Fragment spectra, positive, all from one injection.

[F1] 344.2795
55.055 61 C4H7+
57.071 24 C4H9+
67.055 64 C5H7+
69.071 49 C5H9+
70.066 40
71.086 44 C5H11+
79.055 56 C6H7+
81.071 100 C6H9+
83.086 37 C6H11+
88.076 65
91.055 36 C7H7+
93.070 73 C7H9+
95.086 56 C7H11+
97.102 39 C7H13+
99.081 33 C6H11O+
104.993 28
105.070 31 C8H9+
107.086 41 C8H11+
109.102 29 C8H13+
121.101 30 C9H13+
125.096 40 C8H13O+
133.101 25 C10H13+
139.112 29 C9H15O+
149.132 25 C11H17+
203.127 48 C10H19O4+
262.982 26
277.216 82 C18H29O2+ loss of CH9NO2
309.241 24
Assignment: The ion is C19H38NO4+. Confidence 1.00. CE 27.5.

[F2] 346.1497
56.966 10
61.029 13 C2H5O2+
69.034 18 C4H5O+
81.034 9 C5H5O+
85.029 100 C4H5O2+
86.097 48
91.040 7 C3H7O3+
91.055 5 C7H7+
97.029 26 C5H5O2+
99.045 7 C5H7O2+
107.050 81 C7H7O+
109.029 7 C6H5O2+
127.039 23 C6H7O3+
140.002 10
145.050 38 C6H9O4+
149.060 37 C9H9O2+
158.012 8
163.060 6 C6H11O5+
167.071 16 C9H11O3+
180.087 19 C6H14NO5+
199.180 12
204.018 6
215.071 7 C13H11O3+
227.176 6
233.081 6 C13H13O4+
301.127 6
323.055 13
346.153 6 precursor
Assignment: The ion is C15H24NO8+. Likely class: Organooxygen compounds. Confidence 1.00. CE 27.5.

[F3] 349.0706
177.070 3
189.070 15 C15H9+
191.086 2
205.065 11 C15H9O+
217.065 26 C16H9O+
218.071 3
219.080 5 C16H11O+
227.034 3
233.060 5 C16H9O2+
235.076 6 C16H11O2+
245.060 11 C17H9O2+
246.067 4
247.075 23 C17H11O2+
261.054 2 C17H9O3+ loss of C3H4O3
263.070 8 C17H11O3+ loss of C3H2O3
273.055 3
275.070 49 C18H11O3+ loss of C2H2O3
276.074 3
291.065 10 C18H11O4+ loss of C2H2O2
303.065 9 C19H11O4+ loss of CH2O2
305.080 12 C19H13O4+ loss of CO2
319.060 21 C19H11O5+ loss of CH2O
331.060 5
349.071 100 precursor
Assignment: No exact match. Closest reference: Helioxanthin derivative 5-4-2, O=C1NCc2c1cc1ccc3c(c1c2-c1ccc2c(c1)OCO2)OCO3 ([M+H]+ 348.0866), shifted by +0.9840 (+O -HN). Ion C20H13O6+, neutral C20H12O6. The link is tentative. CE 27.5.

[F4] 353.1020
207.080 2 C15H11O+
218.072 2
219.081 4 C16H11O+
232.052 3
234.068 2
235.075 8 C16H11O2+
236.083 3
246.067 3
247.075 5 C17H11O2+
248.083 7 C17H12O2+•
249.054 3 C16H9O3+
250.062 4
251.106 5 C17H15O2+
263.070 6 C17H11O3+ loss of C3H6O3
264.078 8 C17H12O3+•
265.086 3 C17H13O3+ loss of C3H4O3
275.070 42 C18H11O3+ loss of C2H6O3
276.077 6
277.085 5 C18H13O3+ loss of C2H4O3
279.101 13 C18H15O3+ loss of C2H2O3
292.073 6 C18H12O4+•
293.081 6 C18H13O4+ loss of C2H4O2
303.065 3 C19H11O4+ loss of CH6O2
307.096 22 C19H15O4+ loss of CH2O2
309.112 13 C19H17O4+ loss of CO2
335.091 32 C20H15O5+ loss of H2O
336.095 2
353.102 100 precursor
Assignment: C20H17O6+; most likely C20H16O6 as [M+H]+. No structure assigned. Confidence 0.97. CE 27.5.

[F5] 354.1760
55.019 7 C3H3O+
57.034 5 C3H5O+
61.029 4 C2H5O2+
69.034 39 C4H5O+
73.029 6 C3H5O2+
81.034 21 C5H5O+
85.029 100 C4H5O2+
87.008 46 C3H3O3+
97.029 33 C5H5O2+
99.045 16 C5H7O2+
105.019 82 C3H5O4+
109.029 26 C6H5O2+
127.039 72 C6H7O3+
145.050 37 C6H9O4+
157.123 4 C9H17O2+
159.029 13 C6H7O5+
231.050 23
249.061 7
Assignment: C14H28NO9+; most likely C14H24O9 as [M+NH4]+. No structure assigned. Likely class: Fatty Acyls. Confidence 0.98. CE 27.5.
Possible structures for C14H24O9 [M+NH4]+ (probability): 0.07 CC(C)CCOC1OC(COC(=O)CC(=O)O)C(O)C(O)C1O (in silico); 0.05 CCCCCOC1OC(COC(=O)CC(=O)O)C(O)C(O)C1O (in silico); 0.88 not listed

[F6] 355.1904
91.055 6 C7H7+
107.050 6 C7H7O+
121.065 5 C8H9O+
135.081 5 C9H11O+
136.052 19 C8H8O2+•
137.060 7 C8H9O2+
147.080 6 C10H11O+
150.068 6
151.075 100 C9H11O2+
163.075 4 C10H11O2+
165.091 26 C10H13O2+
177.091 10 C11H13O2+
188.083 4
189.091 8 C12H13O2+
191.107 4 C12H15O2+
203.107 5 C13H15O2+
323.164 5 C21H23O3+ loss of CH4O
340.167 27 C21H24O4+•
355.190 32 precursor
Assignment: The ion is C22H27O4+. Confidence 0.99. CE 27.5.

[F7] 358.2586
55.055 43 C4H7+
67.055 40 C5H7+
79.055 48 C6H7+
81.071 75 C6H9+
83.086 41 C6H11+
91.055 27 C7H7+
93.070 38 C7H9+
95.050 27 C6H7O+
95.086 22 C7H11+
97.102 53 C7H13+
105.070 24 C8H9+
107.086 32 C8H11+
111.045 46 C6H7O2+
119.086 35 C9H11+
121.101 24 C9H13+
123.081 28 C8H11O+
125.096 39 C8H13O+
131.085 18 C10H11+
133.065 20 C9H9O+
135.044 63 C8H7O2+
136.047 40
137.096 33 C9H13O+
151.075 52 C9H11O2+
152.079 30
178.095 19
189.112 47 C9H17O4+
273.186 22 C18H25O2+ loss of CH11NO3
291.196 100 C18H27O3+ loss of CH9NO2
Assignment: C19H36NO5+; most likely C19H32O5 as [M+NH4]+. No structure assigned. Confidence 0.91. CE 27.5.

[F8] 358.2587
55.055 7 C4H7+
57.034 9 C3H5O+
67.055 22 C5H7+
69.071 23 C5H9+
71.050 9 C4H7O+
79.055 25 C6H7+
81.034 12 C5H5O+
81.071 16 C6H9+
91.055 17 C7H7+
93.071 19 C7H9+
95.050 16 C6H7O+
95.086 12 C7H11+
97.065 100 C6H9O+
105.070 13 C8H9+
107.086 13 C8H11+
109.065 7 C7H9O+
109.102 7 C8H13+
115.076 15 C6H11O2+
117.070 6 C9H9+
119.086 8 C9H11+
121.102 7 C9H13+
131.086 9 C10H11+
133.101 12 C10H13+
135.117 9 C10H15+
145.101 9 C11H13+
149.133 6 C11H17+
159.117 6 C12H15+
273.185 7 C18H25O2+ loss of CH11NO3
Assignment: C19H36NO5+; most likely C19H32O5 as [M+NH4]+. No structure assigned. Confidence 0.98. CE 27.5.

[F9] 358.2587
55.055 20 C4H7+
67.055 47 C5H7+
69.071 47 C5H9+
71.050 25 C4H7O+
79.055 38 C6H7+
81.034 36 C5H5O+
81.071 65 C6H9+
83.050 18 C5H7O+
91.055 36 C7H7+
93.070 43 C7H9+
95.050 39 C6H7O+
95.086 28 C7H11+
97.065 100 C6H9O+
105.070 41 C8H9+
107.085 25 C8H11+
109.065 40 C7H9O+
109.102 21 C8H13+
115.076 35 C6H11O2+
117.070 16 C9H9+
119.086 17 C9H11+
121.101 22 C9H13+
131.086 16 C10H11+
133.101 29 C10H13+
135.080 18 C9H11O+
151.076 17 C9H11O2+
291.196 70 C18H27O3+ loss of CH9NO2
305.174 29
309.206 18 C18H29O4+ loss of CH7NO
Assignment: C19H36NO5+; most likely C19H32O5 as [M+NH4]+. No structure assigned. Confidence 0.96. CE 27.5.

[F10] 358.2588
55.018 14 C3H3O+
57.034 32 C3H5O+
63.987 15
67.055 41 C5H7+
69.071 29 C5H9+
79.055 26 C6H7+
81.071 53 C6H9+
91.055 40 C7H7+
93.070 39 C7H9+
95.050 29 C6H7O+
95.086 16 C7H11+
97.065 49 C6H9O+
105.070 100 C8H9+
107.086 25 C8H11+
109.065 21 C7H9O+
115.076 16 C6H11O2+
119.086 28 C9H11+
121.101 18 C9H13+
133.101 33 C10H13+
135.081 25 C9H11O+
135.147 15
147.116 19 C11H15+
148.039 31
151.075 30 C9H11O2+
189.091 21 C12H13O2+
218.992 17
311.087 18
334.904 32
Assignment: The ion is C19H36NO5+. Confidence 0.99. CE 27.5.

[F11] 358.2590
55.055 32 C4H7+
67.055 63 C5H7+
69.071 69 C5H9+
71.050 30 C4H7O+
79.055 76 C6H7+
81.034 50 C5H5O+
81.071 100 C6H9+
83.086 21 C6H11+
91.055 47 C7H7+
93.070 62 C7H9+
95.050 54 C6H7O+
95.086 38 C7H11+
97.065 69 C6H9O+
105.071 34 C8H9+
107.049 17 C7H7O+
107.086 31 C8H11+
109.065 49 C7H9O+
111.081 18 C7H11O+
115.076 55 C6H11O2+
119.086 27 C9H11+
121.102 29 C9H13+
123.081 17 C8H11O+
131.085 34 C10H11+
133.102 27 C10H13+
147.117 19 C11H15+
149.096 21 C10H13O+
159.117 20 C12H15+
193.122 71 C12H17O2+
Assignment: C19H36NO5+; most likely C19H32O5 as [M+NH4]+. No structure assigned. Confidence 0.97. CE 27.5.

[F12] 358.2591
55.055 41 C4H7+
57.034 21 C3H5O+
67.055 49 C5H7+
69.071 33 C5H9+
79.055 82 C6H7+
81.034 17 C5H5O+
81.071 100 C6H9+
83.050 14 C5H7O+
83.086 19 C6H11+
91.055 28 C7H7+
93.070 70 C7H9+
95.050 24 C6H7O+
95.086 30 C7H11+
97.065 17 C6H9O+
97.102 21 C7H13+
105.070 30 C8H9+
107.049 17 C7H7O+
107.086 34 C8H11+
109.065 57 C7H9O+
119.086 21 C9H11+
121.102 42 C9H13+
123.081 19 C8H11O+
125.096 24 C8H13O+
131.086 25 C10H11+
139.112 15 C9H15O+
149.096 22 C10H13O+
273.186 16 C18H25O2+ loss of CH11NO3
291.196 16 C18H27O3+ loss of CH9NO2
Assignment: C19H36NO5+; most likely C19H32O5 as [M+NH4]+. No structure assigned. Confidence 0.96. CE 27.5.

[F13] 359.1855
91.055 5 C7H7+
105.070 5 C8H9+
107.049 6 C7H7O+
121.065 6 C8H9O+
122.036 10 C7H6O2+•
131.049 6 C9H7O+
133.065 22 C9H9O+
136.052 5
137.060 100 C8H9O2+
145.065 4 C10H9O+
146.073 6
147.080 8 C10H11O+
151.075 81 C9H11O2+
163.075 9 C10H11O2+
165.091 8 C10H13O2+
177.091 24 C11H13O2+
285.112 5
326.151 6
327.122 5
Assignment: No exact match. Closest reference: Secoisolariciresinol, COc1cc(CC(CO)C(CO)Cc2ccc(O)c(OC)c2)ccc1O ([M+H-H2O]+ 345.1697), shifted by +14.0157 (+CH2). That gives C21H27O5+. The formula is firmer than the structure. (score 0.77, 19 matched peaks). CE 27.5.

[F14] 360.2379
55.055 23 C4H7+
57.034 19 C3H5O+
59.050 72 C3H7O+
67.055 61 C5H7+
69.071 5 C5H9+
71.050 21 C4H7O+
79.055 31 C6H7+
81.034 21 C5H5O+
81.070 24 C6H9+
83.050 18 C5H7O+
91.055 19 C7H7+
93.070 38 C7H9+
95.050 13 C6H7O+
95.086 100 C7H11+
97.065 9 C6H9O+
105.070 8 C8H9+
107.086 10 C8H11+
109.065 8 C7H9O+
109.101 12 C8H13+
119.086 6 C9H11+
121.101 15 C9H13+
123.081 32 C8H11O+
125.096 5 C8H13O+
131.085 5 C10H11+
139.112 10 C9H15O+
149.096 9 C10H13O+
272.200 14
290.211 5
Assignment: C18H34NO6+; most likely C18H30O6 as [M+NH4]+. No structure assigned. Confidence 0.95. CE 27.5.

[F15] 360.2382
55.055 45 C4H7+
57.034 42 C3H5O+
67.055 100 C5H7+
69.071 29 C5H9+
79.055 100 C6H7+
81.034 52 C5H5O+
81.071 63 C6H9+
83.050 25 C5H7O+
91.055 58 C7H7+
93.070 61 C7H9+
95.050 51 C6H7O+
95.086 60 C7H11+
97.065 47 C6H9O+
97.102 28 C7H13+
105.070 45 C8H9+
107.049 24 C7H7O+
107.086 39 C8H11+
109.065 40 C7H9O+
109.101 30 C8H13+
119.086 36 C9H11+
121.065 21 C8H9O+
121.101 24 C9H13+
123.081 28 C8H11O+
125.096 28 C8H13O+
131.085 22 C10H11+
211.133 25 C12H19O3+
230.121 33
289.179 40 C18H25O3+ loss of H9NO3
Assignment: C18H34NO6+; most likely C18H30O6 as [M+NH4]+. No structure assigned. Confidence 0.96. CE 27.5.

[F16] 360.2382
55.055 11 C4H7+
67.055 12 C5H7+
69.071 10 C5H9+
79.055 12 C6H7+
81.034 40 C5H5O+
81.071 17 C6H9+
83.050 11 C5H7O+
83.086 15 C6H11+
86.097 100 C5H12N+
91.055 15 C7H7+
93.071 11 C7H9+
95.013 14 C5H3O2+
95.050 14 C6H7O+
95.086 9 C7H11+
105.070 13 C8H9+
119.086 9 C9H11+
132.102 90 C6H14NO2+
133.101 10 C10H13+
147.117 9 C11H15+
175.112 11 C12H15O+
193.122 36 C12H17O2+
211.133 95 C12H19O3+
252.196 25 C15H26NO2+
270.206 24 C15H28NO3+ loss of C3H6O3
296.222 13 C17H30NO3+ loss of CH2O2 + H2O
298.201 15 C16H28NO4+ loss of C2H6O2
316.213 8 C16H30NO5+ loss of C2H4O
342.227 29 C18H32NO5+ loss of H2O
Assignment: C18H34NO6+; most likely C18H33NO6 as [M+H]+. No structure assigned. Likely class: Carboxylic acids and derivatives. Confidence 0.96. CE 27.5.

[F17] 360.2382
55.055 11 C4H7+
67.055 12 C5H7+
69.071 10 C5H9+
79.055 12 C6H7+
81.034 40 C5H5O+
81.071 17 C6H9+
83.050 11 C5H7O+
83.086 15 C6H11+
86.097 100 C5H12N+
91.055 15 C7H7+
93.071 11 C7H9+
95.013 14 C5H3O2+
95.050 14 C6H7O+
95.086 9 C7H11+
105.070 13 C8H9+
119.086 9 C9H11+
132.102 90 C6H14NO2+
133.101 10 C10H13+
147.117 9 C11H15+
175.112 11 C12H15O+
193.122 36 C12H17O2+
211.133 95 C12H19O3+
252.196 25 C15H26NO2+
270.206 24 C15H28NO3+ loss of C3H6O3
296.222 13 C17H30NO3+ loss of CH2O2 + H2O
298.201 15 C16H28NO4+ loss of C2H6O2
316.213 8 C16H30NO5+ loss of C2H4O
342.227 29 C18H32NO5+ loss of H2O
Assignment: C18H34NO6+; most likely C18H33NO6 as [M+H]+. No structure assigned. Likely class: Carboxylic acids and derivatives. Confidence 0.96. CE 27.5.

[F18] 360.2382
55.055 58 C4H7+
57.034 42 C3H5O+
67.055 100 C5H7+
69.071 23 C5H9+
79.055 94 C6H7+
81.034 44 C5H5O+
81.071 73 C6H9+
83.086 26 C6H11+
91.055 51 C7H7+
93.070 59 C7H9+
95.050 40 C6H7O+
95.086 53 C7H11+
97.065 29 C6H9O+
97.102 40 C7H13+
105.071 29 C8H9+
107.086 36 C8H11+
109.065 25 C7H9O+
109.102 31 C8H13+
119.086 26 C9H11+
121.065 25 C8H9O+
125.096 32 C8H13O+
135.081 28 C9H11O+
173.118 26
188.071 54 C11H10NO2+
189.112 32 C9H17O4+
202.086 30
289.180 27 C18H25O3+ loss of H9NO3
342.206 83
Assignment: The ion is C18H34NO6+. Confidence 1.00. CE 27.5.

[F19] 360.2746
55.055 22 C4H7+
67.055 30 C5H7+
69.071 24 C5H9+
71.050 28 C4H7O+
79.055 28 C6H7+
81.071 21 C6H9+
83.086 11 C6H11+
91.055 15 C7H7+
93.071 24 C7H9+
95.086 14 C7H11+
97.065 11 C6H9O+
97.102 14 C7H13+
105.070 9 C8H9+
106.065 14
107.086 19 C8H11+
109.101 18 C8H13+
118.066 14
121.101 23 C9H13+
125.096 14 C8H13O+
146.097 14
153.128 15 C10H17O+
160.112 15 C11H14N+
173.117 29 C9H17O3+
216.175 14
244.206 19 C17H26N+
272.201 100 C18H26NO+ loss of CH12O4
275.201 21 C18H27O2+ loss of CH11NO3
290.212 18 C18H28NO2+ loss of CH10O3
Assignment: The ion is C19H38NO5+. Confidence 0.99. CE 27.5.

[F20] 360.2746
55.055 53 C4H7+
67.055 100 C5H7+
71.050 32 C4H7O+
72.082 26
79.055 34 C6H7+
81.071 46 C6H9+
83.086 56 C6H11+
91.055 41 C7H7+
93.071 52 C7H9+
95.050 30 C6H7O+
95.086 93 C7H11+
105.070 36 C8H9+
107.086 24 C8H11+
109.101 57 C8H13+
115.112 32 C7H15O+
119.086 28 C9H11+
133.101 69 C10H13+
137.096 33 C9H13O+
145.122 41 C8H17O2+
151.112 23 C10H15O+
173.117 36 C9H17O3+
179.107 25 C11H15O2+
193.123 24 C12H17O2+
225.149 21
275.200 42 C18H27O2+ loss of CH11NO3
293.210 79
319.196 32
337.205 34
Assignment: The ion is C19H38NO5+. Confidence 1.00. CE 27.5.

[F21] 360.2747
55.055 64 C4H7+
60.045 19
67.055 98 C5H7+
69.071 29 C5H9+
71.050 33 C4H7O+
79.055 41 C6H7+
81.071 59 C6H9+
83.086 65 C6H11+
91.055 49 C7H7+
93.070 41 C7H9+
95.050 26 C6H7O+
95.086 100 C7H11+
104.071 32
105.070 28 C8H9+
107.086 36 C8H11+
109.102 60 C8H13+
115.112 23 C7H15O+
119.086 30 C9H11+
121.101 31 C9H13+
125.096 24 C8H13O+
133.101 53 C10H13+
137.096 21 C9H13O+
173.117 56 C9H17O3+
179.107 22 C11H15O2+
187.133 20 C10H19O3+
193.122 20 C12H17O2+
275.201 23 C18H27O2+ loss of CH11NO3
293.211 57 C18H29O3+ loss of CH9NO2
Assignment: The ion is C19H38NO5+. Confidence 1.00. CE 27.5.

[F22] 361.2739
55.055 68 C4H7+
67.055 67 C5H7+
69.071 49 C5H9+
79.055 100 C6H7+
81.071 63 C6H9+
83.086 28 C6H11+
91.055 54 C7H7+
93.071 48 C7H9+
95.086 40 C7H11+
97.102 37 C7H13+
105.070 61 C8H9+
107.050 55 C7H7O+
107.086 62 C8H11+
109.101 31 C8H13+
117.070 29 C9H9+
119.086 48 C9H11+
125.096 41 C8H13O+
129.019 28
131.086 45 C10H11+
133.101 21 C10H13+
135.117 26 C10H15+
145.101 34 C11H13+
149.133 22 C11H17+
173.132 25 C13H17+
175.148 81 C13H19+
189.112 27
233.154 39 C15H21O2+
343.263 64 C23H35O2+ loss of H2O
Assignment: The ion is C23H37O3+. Confidence 0.99. CE 27.5.

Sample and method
Source given for the study: Rostellularia procumbens
Instrument: Q Exactive
Data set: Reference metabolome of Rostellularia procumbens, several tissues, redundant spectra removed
